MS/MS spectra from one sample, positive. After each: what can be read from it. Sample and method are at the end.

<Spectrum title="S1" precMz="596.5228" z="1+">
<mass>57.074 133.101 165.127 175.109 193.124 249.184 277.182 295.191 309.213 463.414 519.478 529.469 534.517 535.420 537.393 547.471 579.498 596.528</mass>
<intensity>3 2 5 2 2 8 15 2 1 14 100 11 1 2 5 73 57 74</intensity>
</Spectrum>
Ion formula probably C36H70NO5+. Confidence 0.62. It comes off at 437 s.
Assigned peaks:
  596.528 C36H70NO5+ (precursor)
  579.498 C36H67O5+
  547.471 C35H63O4+
  519.478 C34H63O3+
  463.414 C30H55O3+
  277.182 C17H25O3+
  249.184 C16H25O2+
  165.127 C11H17O+

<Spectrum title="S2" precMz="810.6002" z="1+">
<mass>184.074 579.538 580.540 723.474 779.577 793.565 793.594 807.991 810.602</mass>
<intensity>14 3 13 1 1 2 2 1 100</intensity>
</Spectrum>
Fragments are those of a phosphatidylcholine. Mass fits PC 38:4, C46H84NO8P, as [M+H]+. Only the total of carbons and double bonds is known. It comes off at 401 s.
Assigned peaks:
  810.602 C46H85NO8P+ (precursor)
  793.594 C46H84NO7P+•
  184.074 C5H15NO4P+

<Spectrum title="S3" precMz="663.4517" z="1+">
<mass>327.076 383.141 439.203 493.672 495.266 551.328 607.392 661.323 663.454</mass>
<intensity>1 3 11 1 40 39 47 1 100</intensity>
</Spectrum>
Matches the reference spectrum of Tris(2,4-di-tert-butylphenyl)phosphate. Formula C42H63O4P, ion [M+H]+, structure CC(C)(C)c1ccc(OP(=O)(Oc2ccc(C(C)(C)C)cc2C(C)(C)C)Oc2ccc(C(C)(C)C)cc2C(C)(C)C)c(C(C)(C)C)c1. Class: Organic acids and derivatives / Organic phosphoric acids and derivatives. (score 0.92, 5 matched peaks). It comes off at 458 s.
Assigned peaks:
  663.454 C42H64O4P+ (precursor)
  607.392 C38H56O4P+
  551.328 C34H48O4P+
  495.266 C30H40O4P+
  439.203 C26H32O4P+
  383.141 C22H24O4P+

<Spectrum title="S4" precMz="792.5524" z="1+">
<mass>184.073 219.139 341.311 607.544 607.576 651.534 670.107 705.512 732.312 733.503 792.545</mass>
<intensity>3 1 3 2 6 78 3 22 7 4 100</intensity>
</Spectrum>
[M+H]+ of PE 40:6, C45H78NO8P (rule-based lipid annotation). It comes off at 416 s.

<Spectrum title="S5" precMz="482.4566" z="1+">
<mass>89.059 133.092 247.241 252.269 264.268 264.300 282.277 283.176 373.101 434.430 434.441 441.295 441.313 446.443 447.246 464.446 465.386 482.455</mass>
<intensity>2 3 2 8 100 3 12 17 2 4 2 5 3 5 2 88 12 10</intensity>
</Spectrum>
[M+H]+ of Cer 18:1;O2/12:0, C30H59NO3 (rule-based lipid annotation). It comes off at 332 s.
Assigned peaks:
  482.455 C30H60NO3+ (precursor)
  464.446 C30H58NO2+
  264.268 C18H34N+
  252.269 C17H34N+

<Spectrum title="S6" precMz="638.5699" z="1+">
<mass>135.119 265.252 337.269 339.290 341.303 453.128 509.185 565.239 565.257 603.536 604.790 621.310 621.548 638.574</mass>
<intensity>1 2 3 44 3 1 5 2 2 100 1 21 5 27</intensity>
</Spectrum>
Level 3: DG 18:1_18:1 | C39H72O5 | [M+NH4]+. Chain lengths come from the fragments; sn-positions and double-bond positions are open. It comes off at 487 s.
Assigned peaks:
  638.574 C39H76NO5+ (precursor)
  621.548 C39H73O5+
  603.536 C39H71O4+
  339.290 C21H39O3+

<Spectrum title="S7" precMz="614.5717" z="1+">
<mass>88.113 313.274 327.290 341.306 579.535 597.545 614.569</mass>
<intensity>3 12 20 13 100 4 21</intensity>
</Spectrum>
Fragments are those of a diacylglycerol. Mass fits DG 34:0, C37H72O5, as [M+NH4]+. Sum composition; the individual chains are not resolved. It comes off at 506 s.
Assigned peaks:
  614.569 C37H76NO5+ (precursor)
  597.545 C37H73O5+
  579.535 C37H71O4+
  341.306 C21H41O3+
  327.290 C20H39O3+
  313.274 C19H37O3+

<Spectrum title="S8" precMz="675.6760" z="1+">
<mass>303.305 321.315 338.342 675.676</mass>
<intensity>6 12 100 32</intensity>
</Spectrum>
The ion is C44H87N2O2+. Likely class: Fatty Acyls. Confidence 0.98. It comes off at 268 s.
Assigned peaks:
  675.676 C44H87N2O2+ (precursor)
  338.342 C22H44NO+
  321.315 C22H41O+
  303.305 C22H39+

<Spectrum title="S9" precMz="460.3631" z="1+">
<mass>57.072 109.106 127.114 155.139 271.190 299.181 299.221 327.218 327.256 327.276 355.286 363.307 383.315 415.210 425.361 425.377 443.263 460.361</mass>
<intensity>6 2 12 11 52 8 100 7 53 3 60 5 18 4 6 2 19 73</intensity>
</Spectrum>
The ion is C25H50NO6+. Likely class: Glycerolipids. Confidence 1.00. It comes off at 384 s.
Assigned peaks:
  460.361 C25H50NO6+ (precursor)
  383.315 C23H43O4+
  355.286 C21H39O4+
  327.256 C22H33NO+•
  299.221 C17H31O4+
  271.190 C15H27O4+

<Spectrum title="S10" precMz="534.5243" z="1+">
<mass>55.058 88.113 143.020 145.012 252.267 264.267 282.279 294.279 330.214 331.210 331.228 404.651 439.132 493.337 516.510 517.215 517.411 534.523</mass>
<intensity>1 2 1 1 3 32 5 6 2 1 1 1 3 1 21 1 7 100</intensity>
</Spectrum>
ceramide; Cer 18:1;O2/17:0; C35H69NO3; [M+H-H2O]+. Double-bond positions are not determined. It comes off at 514 s.
Assigned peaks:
  534.523 C35H68NO2+ (precursor)
  294.279 C19H36NO+
  282.279 C18H36NO+
  264.267 C18H34N+
  88.113 C5H14N+

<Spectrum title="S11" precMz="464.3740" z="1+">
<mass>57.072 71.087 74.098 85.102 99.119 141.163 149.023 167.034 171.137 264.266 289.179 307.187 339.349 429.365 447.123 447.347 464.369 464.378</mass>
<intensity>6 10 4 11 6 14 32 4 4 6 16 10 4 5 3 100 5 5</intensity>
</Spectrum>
C28H50NO4+; most likely C28H46O4 as [M+NH4]+. No structure assigned. Confidence 0.98. It comes off at 331 s.
Assigned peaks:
  464.378 C28H50NO4+ (precursor)
  464.369 C28H50NO4+ (precursor)
  447.347 C28H47O4+
  167.034 C8H7O4+
  149.023 C8H5O3+
  141.163 C10H21+
  85.102 C6H13+

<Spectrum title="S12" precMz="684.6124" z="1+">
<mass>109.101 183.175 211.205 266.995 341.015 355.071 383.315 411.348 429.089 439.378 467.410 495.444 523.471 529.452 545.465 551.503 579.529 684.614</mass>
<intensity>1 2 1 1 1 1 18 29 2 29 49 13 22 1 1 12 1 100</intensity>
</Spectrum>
Lipid: TG 38:0 (C41H78O6, [M+NH4]+). Only the total of carbons and double bonds is known. It comes off at 551 s.
Assigned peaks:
  684.614 C41H82NO6+ (precursor)
  551.503 C35H67O4+
  523.471 C33H63O4+
  495.444 C31H59O4+
  467.410 C29H55O4+
  439.378 C27H51O4+
  411.348 C25H47O4+
  383.315 C23H43O4+
  183.175 C12H23O+

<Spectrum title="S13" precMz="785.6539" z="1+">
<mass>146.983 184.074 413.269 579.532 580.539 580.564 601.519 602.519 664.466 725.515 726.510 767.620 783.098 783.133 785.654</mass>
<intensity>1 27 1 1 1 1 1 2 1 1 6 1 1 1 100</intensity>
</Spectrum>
[M+H]+ of SM 40:2;O2, C45H89N2O6P. Confidence 0.97. It comes off at 438 s.
Assigned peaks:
  785.654 C45H90N2O6P+ (precursor)
  184.074 C5H15NO4P+

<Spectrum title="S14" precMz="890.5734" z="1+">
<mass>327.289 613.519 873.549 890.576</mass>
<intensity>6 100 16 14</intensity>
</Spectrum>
C46H85NO13P+; most likely C46H81O13P as [M+NH4]+. No structure assigned. Confidence 0.99. It comes off at 338 s.
Assigned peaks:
  890.576 C46H85NO13P+ (precursor)
  873.549 C46H82O13P+
  613.519 C40H69O4+
  327.289 C20H39O3+

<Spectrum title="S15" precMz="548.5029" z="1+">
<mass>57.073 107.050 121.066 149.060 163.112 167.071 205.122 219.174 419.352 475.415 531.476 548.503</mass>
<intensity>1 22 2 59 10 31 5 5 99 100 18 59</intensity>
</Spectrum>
The ion is C35H66NO3+. Likely class: Fatty Acyls. Confidence 1.00. It comes off at 491 s.
Assigned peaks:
  548.503 C35H66NO3+ (precursor)
  531.476 C35H63O3+
  475.415 C31H55O3+
  419.352 C27H47O3+
  219.174 C15H23O+
  205.122 C13H17O2+
  167.071 C9H11O3+
  163.112 C11H15O+
  149.060 C9H9O2+
  107.050 C7H7O+

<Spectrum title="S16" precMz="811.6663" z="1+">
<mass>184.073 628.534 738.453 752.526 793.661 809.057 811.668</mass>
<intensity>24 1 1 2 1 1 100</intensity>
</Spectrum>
sphingomyelin; SM 42:3;O2; C47H91N2O6P; [M+H]+. It comes off at 438 s.
Assigned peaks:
  811.668 C47H92N2O6P+ (precursor)
  793.661 C47H90N2O5P+
  184.073 C5H15NO4P+

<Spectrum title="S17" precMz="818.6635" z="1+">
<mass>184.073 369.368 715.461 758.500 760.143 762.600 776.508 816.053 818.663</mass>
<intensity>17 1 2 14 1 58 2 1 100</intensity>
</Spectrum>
C46H93NO8P+; most likely C46H92NO8P as [M+H]+. No structure assigned. Likely class: Glycerophospholipids. Confidence 0.92. It comes off at 444 s.
Assigned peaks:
  818.663 C46H93NO8P+ (precursor)
  762.600 C42H85NO8P+
  184.073 C5H15NO4P+

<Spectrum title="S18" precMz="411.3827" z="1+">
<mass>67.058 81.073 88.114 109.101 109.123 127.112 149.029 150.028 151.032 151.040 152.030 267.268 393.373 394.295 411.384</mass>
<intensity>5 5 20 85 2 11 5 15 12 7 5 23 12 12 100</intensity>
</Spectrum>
The ion is C26H51O3+. Confidence 0.98. It comes off at 278 s.
Assigned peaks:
  411.384 C26H51O3+ (precursor)
  393.373 C26H49O2+
  267.268 C18H35O+
  127.112 C8H15O+
  109.101 C8H13+

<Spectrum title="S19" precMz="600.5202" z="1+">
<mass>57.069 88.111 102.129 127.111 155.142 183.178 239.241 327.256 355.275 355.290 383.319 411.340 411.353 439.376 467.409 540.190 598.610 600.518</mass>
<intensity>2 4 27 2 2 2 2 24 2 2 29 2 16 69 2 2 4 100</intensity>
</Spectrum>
The ion is C35H70NO6+. Likely class: Glycerolipids. Confidence 1.00. It comes off at 586 s.
Assigned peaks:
  600.518 C35H70NO6+ (precursor)
  439.376 C27H51O4+
  383.319 C23H43O4+
  327.256 C22H33NO+•

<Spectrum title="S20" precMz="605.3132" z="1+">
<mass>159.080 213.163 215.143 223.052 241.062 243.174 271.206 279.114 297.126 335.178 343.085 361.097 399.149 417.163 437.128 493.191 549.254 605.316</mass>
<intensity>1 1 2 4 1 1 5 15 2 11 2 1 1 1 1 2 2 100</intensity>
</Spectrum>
Putatively Bis (2,4-di-tert-butylphenyl) pentaerythritol diphosphite (C33H50O6P2, [M+H]+): CC(C)(C)c1ccc(OP2OCC3(CO2)COP(Oc2ccc(C(C)(C)C)cc2C(C)(C)C)OC3)c(C(C)(C)C)c1. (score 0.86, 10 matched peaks). It comes off at 452 s.
Assigned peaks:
  605.316 C33H51O6P2+ (precursor)
  271.206 C19H27O+
  243.174 C17H23O+
  223.052 C11H12O3P+
  215.143 C15H19O+
  213.163 C16H21+
  159.080 C11H11O+

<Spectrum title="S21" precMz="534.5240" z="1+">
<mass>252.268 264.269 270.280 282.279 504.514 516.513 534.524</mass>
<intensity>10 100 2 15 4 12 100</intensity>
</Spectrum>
The ion is C35H68NO2+. Likely class: Sphingolipids. Confidence 1.00. It comes off at 429 s.
Assigned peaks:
  534.524 C35H68NO2+ (precursor)
  516.513 C35H66NO+
  282.279 C18H36NO+
  264.269 C18H34N+
  252.268 C17H34N+

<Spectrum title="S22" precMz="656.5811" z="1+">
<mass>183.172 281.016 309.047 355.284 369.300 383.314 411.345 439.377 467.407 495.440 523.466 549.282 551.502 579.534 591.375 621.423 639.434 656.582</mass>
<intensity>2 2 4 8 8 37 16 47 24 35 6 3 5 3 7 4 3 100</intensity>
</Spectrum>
Level 3: TG 36:0 | C39H74O6 | [M+NH4]+. It comes off at 528 s.
Assigned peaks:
  656.582 C39H78NO6+ (precursor)
  579.534 C37H71O4+
  551.502 C35H67O4+
  495.440 C31H59O4+
  467.407 C29H55O4+
  439.377 C27H51O4+
  411.345 C25H47O4+
  383.314 C23H43O4+
  369.300 C22H41O4+
  355.284 C21H39O4+

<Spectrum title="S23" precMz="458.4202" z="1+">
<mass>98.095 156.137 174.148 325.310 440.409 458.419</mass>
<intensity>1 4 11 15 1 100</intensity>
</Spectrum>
C27H56NO4+; most likely C27H55NO4 as [M+H]+. No structure assigned. Likely class: Fatty Acyls. Confidence 0.94. It comes off at 312 s.
Assigned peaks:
  458.419 C27H56NO4+ (precursor)
  440.409 C27H54NO3+
  325.310 C21H41O2+
  174.148 C9H20NO2+
  156.137 C9H18NO+
  98.095 C6H12N+
Ranked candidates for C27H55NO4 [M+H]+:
  CCCCCCCCCCCCCCCCCC(=O)OC(C)CN(CC(C)O)CC(C)O (in silico), p=10%
  something else, p=90%

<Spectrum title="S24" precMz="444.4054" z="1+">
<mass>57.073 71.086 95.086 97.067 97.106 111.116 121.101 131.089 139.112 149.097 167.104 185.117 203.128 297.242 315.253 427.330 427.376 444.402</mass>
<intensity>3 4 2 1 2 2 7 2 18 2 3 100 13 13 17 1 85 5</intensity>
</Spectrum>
The ion is C26H54NO4+. Confidence 1.00. It comes off at 342 s.
Assigned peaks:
  444.402 C26H54NO4+ (precursor)
  427.376 C26H51O4+
  315.253 C18H35O4+
  203.128 C10H19O4+
  185.117 C10H17O3+
  139.112 C9H15O+
  121.101 C9H13+
  71.086 C5H11+

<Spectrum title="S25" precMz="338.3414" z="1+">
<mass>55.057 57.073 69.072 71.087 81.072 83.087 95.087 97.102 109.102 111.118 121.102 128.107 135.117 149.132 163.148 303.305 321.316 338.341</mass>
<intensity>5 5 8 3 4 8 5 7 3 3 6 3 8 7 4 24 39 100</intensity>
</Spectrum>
The ion is C22H44NO+. Likely class: Fatty Acyls. Confidence 1.00. It comes off at 270 s.
Assigned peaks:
  338.341 C22H44NO+ (precursor)
  321.316 C22H41O+
  303.305 C22H39+
  163.148 C12H19+
  149.132 C11H17+
  135.117 C10H15+
  128.107 C7H14NO+
  121.102 C9H13+
  111.118 C8H15+
  109.102 C8H13+
  97.102 C7H13+
  95.087 C7H11+

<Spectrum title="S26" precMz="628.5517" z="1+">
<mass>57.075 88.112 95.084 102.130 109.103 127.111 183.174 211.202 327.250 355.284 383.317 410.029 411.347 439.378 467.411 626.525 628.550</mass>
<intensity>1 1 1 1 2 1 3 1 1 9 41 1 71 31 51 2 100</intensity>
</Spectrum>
triacylglycerol; TG 34:0; C37H70O6; [M+NH4]+. Sum composition; the individual chains are not resolved. It comes off at 497 s.
Assigned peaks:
  628.550 C37H74NO6+ (precursor)
  467.411 C29H55O4+
  439.378 C27H51O4+
  411.347 C25H47O4+
  383.317 C23H43O4+
  355.284 C21H39O4+
  183.174 C12H23O+

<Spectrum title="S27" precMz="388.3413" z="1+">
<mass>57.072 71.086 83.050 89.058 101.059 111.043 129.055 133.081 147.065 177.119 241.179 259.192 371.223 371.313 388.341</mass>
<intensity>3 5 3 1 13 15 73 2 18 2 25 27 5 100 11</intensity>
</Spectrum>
The ion is C22H46NO4+. Likely class: Fatty Acyls. Confidence 1.00. It comes off at 255 s.
Assigned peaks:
  388.341 C22H46NO4+ (precursor)
  371.313 C22H43O4+
  259.192 C14H27O4+
  147.065 C6H11O4+
  129.055 C6H9O3+
  111.043 C6H7O2+
  71.086 C5H11+

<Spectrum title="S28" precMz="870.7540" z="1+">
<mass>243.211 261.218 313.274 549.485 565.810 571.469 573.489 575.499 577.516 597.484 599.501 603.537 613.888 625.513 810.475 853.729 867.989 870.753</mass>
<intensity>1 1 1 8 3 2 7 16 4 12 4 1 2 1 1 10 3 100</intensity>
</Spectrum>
triacylglycerol; TG 52:5; C55H96O6; [M+NH4]+. Only the total of carbons and double bonds is known. It comes off at 609 s.
Assigned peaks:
  870.753 C55H100NO6+ (precursor)
  853.729 C55H97O6+
  603.537 C39H71O4+
  599.501 C39H67O4+
  597.484 C39H65O4+
  577.516 C37H69O4+
  573.489 C37H65O4+
  549.485 C35H65O4+
  313.274 C19H37O3+
  243.211 C18H27+

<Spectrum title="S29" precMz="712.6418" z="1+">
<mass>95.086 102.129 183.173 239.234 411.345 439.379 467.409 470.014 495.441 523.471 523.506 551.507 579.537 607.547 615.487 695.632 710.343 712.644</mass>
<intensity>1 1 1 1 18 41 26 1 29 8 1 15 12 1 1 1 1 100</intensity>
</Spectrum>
[M+NH4]+ of TG 40:0, C43H82O6 (rule-based lipid annotation). Sum composition; the individual chains are not resolved. It comes off at 574 s.
Assigned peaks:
  712.644 C43H86NO6+ (precursor)
  579.537 C37H71O4+
  551.507 C35H67O4+
  523.471 C33H63O4+
  495.441 C31H59O4+
  467.409 C29H55O4+
  439.379 C27H51O4+
  411.345 C25H47O4+

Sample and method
Species: Homo sapiens
Study design: Human vitreous was collected during surgery from patients with different eye diseases and profiled for amino acids and lipids. The design compares diagnosis groups: epiretinal membrane, proliferative diabetic retinopathy and retinal detachment. No treatments were applied.
Clinical group: proliferative diabetic retinopathy
Method: positive mode
Material: vitreous body
Data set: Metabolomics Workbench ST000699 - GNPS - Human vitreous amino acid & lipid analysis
